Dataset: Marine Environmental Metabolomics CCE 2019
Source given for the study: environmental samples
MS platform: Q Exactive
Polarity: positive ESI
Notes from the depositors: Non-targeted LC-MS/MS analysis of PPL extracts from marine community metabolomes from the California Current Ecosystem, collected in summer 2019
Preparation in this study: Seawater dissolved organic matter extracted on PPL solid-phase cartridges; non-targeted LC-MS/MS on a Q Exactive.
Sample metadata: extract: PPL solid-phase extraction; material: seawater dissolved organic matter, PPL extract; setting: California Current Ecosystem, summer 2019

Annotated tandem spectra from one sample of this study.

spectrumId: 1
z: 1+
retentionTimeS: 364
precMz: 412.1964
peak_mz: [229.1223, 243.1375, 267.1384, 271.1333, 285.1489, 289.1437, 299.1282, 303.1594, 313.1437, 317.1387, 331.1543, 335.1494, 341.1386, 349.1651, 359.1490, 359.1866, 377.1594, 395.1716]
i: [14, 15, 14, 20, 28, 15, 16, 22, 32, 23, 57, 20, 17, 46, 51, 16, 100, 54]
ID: Likely formula C20H26O8 ([M+NH4]+, ion C20H30NO8+). Confidence 0.98.
Peak formulas, by exact mass: 229.1223 C15H17O2+; 267.1384 C18H19O2+; 271.1333 C17H19O3+; 285.1489 C18H21O3+; 289.1437 C17H21O4+; 299.1282 C18H19O4+; 303.1594 C18H23O4+; 313.1437 C19H21O4+; 317.1387 C18H21O5+; 331.1543 C19H23O5+; 335.1494 C18H23O6+; 341.1386 C20H21O5+; 349.1651 C19H25O6+; 359.1490 C20H23O6+; 377.1594 C20H25O7+; 395.1716 C20H27O8+

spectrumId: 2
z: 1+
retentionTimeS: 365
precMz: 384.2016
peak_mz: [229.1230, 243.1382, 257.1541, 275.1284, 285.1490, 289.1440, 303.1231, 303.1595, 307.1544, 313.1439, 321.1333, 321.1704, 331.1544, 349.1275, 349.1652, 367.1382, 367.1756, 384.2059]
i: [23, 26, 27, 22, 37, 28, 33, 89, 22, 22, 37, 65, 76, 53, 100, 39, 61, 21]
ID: Likely formula C19H26O7 ([M+NH4]+, ion C19H30NO7+). Confidence 0.97.
Peak formulas, by exact mass: 243.1382 C16H19O2+; 257.1541 C17H21O2+; 275.1284 C16H19O4+; 285.1490 C18H21O3+; 289.1440 C17H21O4+; 303.1231 C17H19O5+; 303.1595 C18H23O4+; 307.1544 C17H23O5+; 313.1439 C19H21O4+; 321.1333 C17H21O6+; 321.1704 C18H25O5+; 331.1544 C19H23O5+; 349.1652 C19H25O6+; 367.1756 C19H27O7+; 384.2059 precursor

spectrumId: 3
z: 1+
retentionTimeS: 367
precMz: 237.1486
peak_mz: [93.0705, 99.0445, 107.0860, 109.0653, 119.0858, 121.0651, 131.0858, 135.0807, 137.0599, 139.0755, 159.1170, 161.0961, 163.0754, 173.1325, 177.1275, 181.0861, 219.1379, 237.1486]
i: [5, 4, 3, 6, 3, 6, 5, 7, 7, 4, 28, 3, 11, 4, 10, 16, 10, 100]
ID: Likely formula C14H20O3 ([M+H]+, ion C14H21O3+). Confidence 0.90.
Peak formulas, by exact mass: 93.0705 C7H9+; 99.0445 C5H7O2+; 107.0860 C8H11+; 109.0653 C7H9O+; 119.0858 C9H11+; 121.0651 C8H9O+; 131.0858 C10H11+; 135.0807 C9H11O+; 137.0599 C8H9O2+; 139.0755 C8H11O2+; 159.1170 C12H15+; 161.0961 C11H13O+; 163.0754 C10H11O2+; 173.1325 C13H17+; 177.1275 C12H17O+; 181.0861 C10H13O3+; 219.1379 C14H19O2+; 237.1486 precursor

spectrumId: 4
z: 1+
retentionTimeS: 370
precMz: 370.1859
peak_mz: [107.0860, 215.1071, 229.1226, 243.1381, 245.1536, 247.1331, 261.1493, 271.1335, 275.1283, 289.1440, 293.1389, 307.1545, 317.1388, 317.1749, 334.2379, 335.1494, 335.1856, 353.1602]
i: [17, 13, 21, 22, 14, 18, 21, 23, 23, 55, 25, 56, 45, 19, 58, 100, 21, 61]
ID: Likely formula C18H24O7 ([M+NH4]+, ion C18H28NO7+). Confidence 0.98.
Peak formulas, by exact mass: 107.0860 C8H11+; 229.1226 C15H17O2+; 243.1381 C16H19O2+; 245.1536 C16H21O2+; 247.1331 C15H19O3+; 261.1493 C16H21O3+; 271.1335 C17H19O3+; 275.1283 C16H19O4+; 289.1440 C17H21O4+; 293.1389 C16H21O5+; 307.1545 C17H23O5+; 317.1388 C18H21O5+; 335.1494 C18H23O6+; 353.1602 C18H25O7+

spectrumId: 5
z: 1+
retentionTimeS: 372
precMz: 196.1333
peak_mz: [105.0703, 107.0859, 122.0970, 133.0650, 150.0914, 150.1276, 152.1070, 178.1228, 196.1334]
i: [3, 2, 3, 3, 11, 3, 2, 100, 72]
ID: Composition C11H18NO2+; not identified further. Confidence 1.00.
Peak formulas, by exact mass: 150.0914 C9H12NO+; 178.1228 C11H16NO+; 196.1334 precursor

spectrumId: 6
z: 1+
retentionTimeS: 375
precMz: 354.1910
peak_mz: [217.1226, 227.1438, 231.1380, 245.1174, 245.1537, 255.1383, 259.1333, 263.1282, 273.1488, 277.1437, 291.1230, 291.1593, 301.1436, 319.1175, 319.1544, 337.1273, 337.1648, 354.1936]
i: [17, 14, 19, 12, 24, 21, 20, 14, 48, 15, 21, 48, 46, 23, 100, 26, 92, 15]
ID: Likely formula C18H24O6 ([M+NH4]+, ion C18H28NO6+). Confidence 0.98.
Peak formulas, by exact mass: 217.1226 C14H17O2+; 227.1438 C16H19O+; 231.1380 C15H19O2+; 245.1174 C15H17O3+; 245.1537 C16H21O2+; 255.1383 C17H19O2+; 259.1333 C16H19O3+; 263.1282 C15H19O4+; 273.1488 C17H21O3+; 277.1437 C16H21O4+; 291.1230 C16H19O5+; 291.1593 C17H23O4+; 301.1436 C18H21O4+; 319.1544 C18H23O5+; 337.1648 C18H25O6+; 354.1936 precursor

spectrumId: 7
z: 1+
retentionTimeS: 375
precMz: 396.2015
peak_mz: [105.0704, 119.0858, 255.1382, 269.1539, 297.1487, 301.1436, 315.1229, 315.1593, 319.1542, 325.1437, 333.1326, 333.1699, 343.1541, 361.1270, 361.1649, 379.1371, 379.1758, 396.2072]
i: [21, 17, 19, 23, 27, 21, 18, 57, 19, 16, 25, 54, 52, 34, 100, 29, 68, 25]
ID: Likely formula C20H26O7 ([M+NH4]+, ion C20H30NO7+). Confidence 0.97.
Peak formulas, by exact mass: 105.0704 C8H9+; 119.0858 C9H11+; 255.1382 C17H19O2+; 269.1539 C18H21O2+; 297.1487 C19H21O3+; 301.1436 C18H21O4+; 315.1229 C18H19O5+; 315.1593 C19H23O4+; 319.1542 C18H23O5+; 325.1437 C20H21O4+; 333.1699 C19H25O5+; 343.1541 C20H23O5+; 361.1649 C20H25O6+; 379.1758 C20H27O7+; 396.2072 precursor

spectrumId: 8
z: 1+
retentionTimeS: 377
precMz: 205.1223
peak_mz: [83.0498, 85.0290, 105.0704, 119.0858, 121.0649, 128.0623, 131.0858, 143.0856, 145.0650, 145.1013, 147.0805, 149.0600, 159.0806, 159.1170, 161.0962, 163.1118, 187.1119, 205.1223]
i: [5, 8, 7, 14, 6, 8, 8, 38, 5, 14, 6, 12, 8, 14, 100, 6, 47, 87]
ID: Composition C13H17O2+; not identified further. Confidence 1.00.
Peak formulas, by exact mass: 83.0498 C5H7O+; 85.0290 C4H5O2+; 105.0704 C8H9+; 119.0858 C9H11+; 121.0649 C8H9O+; 131.0858 C10H11+; 143.0856 C11H11+; 145.0650 C10H9O+; 147.0805 C10H11O+; 149.0600 C9H9O2+; 159.0806 C11H11O+; 159.1170 C12H15+; 161.0962 C11H13O+; 163.1118 C11H15O+; 187.1119 C13H15O+; 205.1223 precursor
